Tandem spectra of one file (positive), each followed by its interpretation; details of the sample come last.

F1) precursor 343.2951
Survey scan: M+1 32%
Strong [>25%] | 240.232 [C15H30NO+]
Weak [<25%] | 217.254 / 217.241 / 183.174 [C12H23O+] / 57.071 [C4H9+]
Annotation: Neutral formula C19H38N2O3 ([M+H]+); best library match Lauramidopropyl betaine, SMILES C[N+](C)(CCCNC(=O)CCCCCCCCCCC)CC(=O)[O-]. Chain, branch and double-bond positions are not determined. Eluted at 4.3 min. Collision energy 35.

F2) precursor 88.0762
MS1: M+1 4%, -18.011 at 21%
Strong [>25%] | 88.076 [C4H10NO+ precursor] / 70.066 [C4H8N+]
Weak [<25%] | 71.069 / 71.050 [C4H7O+]
Annotation: Ion formula C4H10NO+; adduct and structure open. (p = 0.91). Eluted at 4.5 min. Collision energy 35.
Chance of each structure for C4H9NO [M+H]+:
3-methylazetidin-2-ol, CC1CNC1O (0.07)
3-aminobut-3-en-2-ol, C=C(N)C(C)O (0.07)
2-(1-Aziridinyl)ethanol, OCCN1CC1 (0.06)
2-aminobut-3-en-2-ol, C=CC(C)(N)O (0.04)
not listed (0.76)

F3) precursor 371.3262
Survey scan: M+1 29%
Strong [>25%] | 268.263 [C17H34NO+]
Weak [<25%] | 353.353 / 336.324 / 226.898 / 139.983 / 120.897 / 95.086 [C7H11+] / 90.952 / 83.086 [C6H11+] / 81.071 [C6H9+] / 69.071 / 57.071 [C4H9+]
Annotation: Ion formula C21H43N2O3+; adduct and structure open. (p = 1.00). Eluted at 4.6 min. Collision energy 35.

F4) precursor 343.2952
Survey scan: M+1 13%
Strong [>25%] | 240.232 [C15H30NO+]
Weak [<25%] | 220.965 / 183.174 [C12H23O+] / 95.086 / 71.086 / 57.071 [C4H9+]
Annotation: Ion formula C19H39N2O3+; adduct and structure open. Likely class: Carboxylic acids and derivatives. (p = 1.00). Eluted at 4.9 min. Collision energy 35.

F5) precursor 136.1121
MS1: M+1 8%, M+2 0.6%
Strong [>25%] | 136.112 [C9H14N+ precursor]
Weak [<25%] | 121.089 [C8H11N+•] / 67.055 [C5H7+]
Annotation: Ion formula C9H14N+; adduct and structure open. (p = 1.00). Eluted at 5.5 min. Collision energy 35.

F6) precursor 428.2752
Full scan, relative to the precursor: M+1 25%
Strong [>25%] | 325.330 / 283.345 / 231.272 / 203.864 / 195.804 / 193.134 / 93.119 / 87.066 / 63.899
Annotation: No annotation. Eluted at 6.2 min. Collision energy 35.

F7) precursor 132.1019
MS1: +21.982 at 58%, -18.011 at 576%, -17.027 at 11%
Strong [>25%] | 132.102 [C6H14NO2+ precursor] / 86.097 [C5H12N+]
Weak [<25%] | 87.062 / 86.869 / 70.066 [C4H8N+] / 57.006 / 52.997
Annotation: Ion formula C6H14NO2+; adduct and structure open. (p = 0.98). Eluted at 6.2 min. Collision energy 35.
Chance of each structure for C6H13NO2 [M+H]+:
tert-leucine, CC(C)(C)C(N)C(=O)O (0.11)
Isoleucine, CCC(C)C(N)C(=O)O (0.05)
Leucine, CC(C)CC(N)C(=O)O (0.04)
not listed (0.80)

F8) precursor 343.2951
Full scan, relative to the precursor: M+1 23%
Strong [>25%] | 240.232 [C15H30NO+]
Weak [<25%] | 95.086 [C7H11+] / 57.071 [C4H9+]
Annotation: Level 2: Lauramidopropyl betaine | C19H39N2O3 | [M]+ | CCCCCCCCCCCC(=O)NCCC[N+](C)(C)CC(=O)O Chain isomers are possible. Eluted at 6.3 min. Collision energy 35.

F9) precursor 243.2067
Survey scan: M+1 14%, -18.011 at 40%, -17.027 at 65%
Strong [>25%] | 243.207 [C13H27N2O2+ precursor] / 226.180 [C13H24NO2+]
Weak [<25%] | 203.994 / 198.154 / 180.175 [C12H22N+] / 155.147 / 144.927 / 114.092 [C6H12NO+] / 105.952 / 83.086 [C6H11+] / 82.986 / 81.049 / 79.055 [C6H7+] / 75.909 / 75.906 / 69.071 [C5H9+]
Annotation: Ion formula C13H27N2O2+; adduct and structure open. (p = 0.90). Eluted at 6.4 min. Collision energy 35.

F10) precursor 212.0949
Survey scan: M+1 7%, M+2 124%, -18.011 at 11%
Strong [>25%] | 212.095 [C7H18NO4S+ precursor]
Weak [<25%] | 168.069 [C5H14NO3S+] / 123.011 [C3H7O3S+] / 90.092 [C4H12NO+] / 88.076 [C4H10NO+] / 72.081 [C4H10N+] / 59.050 [C3H7O+] / 58.066 [C3H8N+]
Annotation: Ion formula C7H18NO4S+; adduct and structure open. (p = 1.00). Eluted at 8.4 min. Collision energy 35.

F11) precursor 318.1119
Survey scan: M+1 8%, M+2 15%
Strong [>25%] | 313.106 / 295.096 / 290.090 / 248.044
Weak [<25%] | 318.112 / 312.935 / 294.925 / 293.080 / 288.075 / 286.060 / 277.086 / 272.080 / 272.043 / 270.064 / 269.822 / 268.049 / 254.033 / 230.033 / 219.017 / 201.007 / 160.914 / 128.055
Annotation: No confident match or formula. Eluted at 8.6 min. Collision energy 35.

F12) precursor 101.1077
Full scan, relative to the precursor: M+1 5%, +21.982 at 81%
Strong [>25%] | 101.108 [C5H13N2+ precursor]
Weak [<25%] | 84.081 [C5H10N+] / 75.017 / 74.097 [C4H12N+] / 73.077 [C3H9N2+] / 61.939 / 59.061 [C2H7N2+] / 57.071 [C4H9+]
Annotation: Ion C5H13N2+, likely [M+H]+ of C5H12N2; structure open. (p = 0.96). Eluted at 8.8 min. Collision energy 35.

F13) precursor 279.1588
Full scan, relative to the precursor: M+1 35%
Strong [>25%] | 250.980 / 149.023 [C8H5O3+]
Weak [<25%] | 255.979 / 239.924 / 226.896 / 174.929 / 161.804 / 135.982 / 122.895 / 79.054 [C6H7+] / 74.070 / 63.999 / 63.987 / 57.071 [C4H9+] / 55.897
Annotation: Ion formula C16H23O4+; adduct and structure open. (p = 0.97). Eluted at 9.0 min. Collision energy 35.
Chance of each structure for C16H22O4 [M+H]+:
Dibutyl phthalate, CCCCOC(=O)c1ccccc1C(=O)OCCCC (0.30)
Diisobutyl phthalate, CC(C)COC(=O)c1ccccc1C(=O)OCC(C)C (0.10)
Octyl hydrogen phthalate, CCCCCCCCOC(=O)c1ccccc1C(=O)O (0.09)
2-Methyl butyl propyl phthalate, CCCOC(=O)c1ccccc1C(=O)OCC(C)CC (0.05)
not listed (0.46)

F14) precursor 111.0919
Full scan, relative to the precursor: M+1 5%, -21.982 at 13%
Strong [>25%] | 111.092 [C6H11N2+ precursor]
Weak [<25%] | 96.069 / 94.066 [C6H8N+] / 83.061 [C4H7N2+] / 70.066 [C4H8N+]
Annotation: Ion formula C6H11N2+; adduct and structure open. (p = 0.99). Eluted at 9.1 min. Collision energy 35.

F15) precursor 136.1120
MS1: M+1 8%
Strong [>25%] | 136.112 [C9H14N+ precursor]
Weak [<25%] | 121.089 [C8H11N+•] / 67.055 [C5H7+]
Annotation: Ion formula C9H14N+; adduct and structure open. (p = 1.00). Eluted at 9.1 min. Collision energy 35.

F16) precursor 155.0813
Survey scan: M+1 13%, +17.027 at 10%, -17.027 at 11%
Strong [>25%] | 155.082 [C7H11N2O2+ precursor]
Weak [<25%] | 150.977 / 132.966 / 116.950 / 113.035 [C4H5N2O2+] / 111.092 [C6H11N2+] / 110.084 / 109.101 / 109.076 [C6H9N2+] / 99.056 [C4H7N2O+] / 98.985 / 59.069 / 57.998
Annotation: Ion formula C7H11N2O2+; adduct and structure open. (p = 0.95). Eluted at 9.3 min. Collision energy 35.

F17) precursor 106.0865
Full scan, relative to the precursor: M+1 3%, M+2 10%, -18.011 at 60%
Strong [>25%] | 106.087 [C4H12NO2+ precursor] / 88.076 [C4H10NO+] / 70.066 [C4H8N+]
Annotation: Diethanolamine, OCCNCCO; C4H11NO2, [M+H]+. No standard was run. (p = 0.95). Eluted at 9.7 min. Collision energy 35.
Chance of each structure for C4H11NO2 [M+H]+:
Diethanolamine, OCCNCCO (0.95)
not listed (0.05)

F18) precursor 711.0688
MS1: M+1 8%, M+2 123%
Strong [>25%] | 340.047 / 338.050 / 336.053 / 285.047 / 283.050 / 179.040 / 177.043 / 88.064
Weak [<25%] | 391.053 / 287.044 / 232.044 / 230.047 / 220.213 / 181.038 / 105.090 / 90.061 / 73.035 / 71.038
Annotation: Unknown. Eluted at 10.1 min. Collision energy 35.

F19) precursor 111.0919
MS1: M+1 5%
Strong [>25%] | 111.092 [C6H11N2+ precursor]
Weak [<25%] | 96.069 / 70.066 [C4H8N+]
Annotation: Ion formula C6H11N2+; adduct and structure open. (p = 0.99). Eluted at 10.4 min. Collision energy 35.

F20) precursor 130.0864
Strong [>25%] | 130.086 [C6H12NO2+ precursor] / 128.107 / 118.966 / 113.147 / 112.076 [C6H10NO+] / 89.102 / 88.076 [C4H10NO+] / 86.097 [C5H12N+] / 84.081 [C5H10N+] / 77.996 / 74.097 [C4H12N+] / 69.064 / 66.924 / 57.071 [C4H9+] / 52.906
Annotation: Ion formula C6H12NO2+; adduct and structure open. (p = 0.95). Eluted at 13.0 min. Collision energy 35.

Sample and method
Mass spectrometer: Q Exactive
Run type: blank
Method: HILIC positive mode DDA
Title: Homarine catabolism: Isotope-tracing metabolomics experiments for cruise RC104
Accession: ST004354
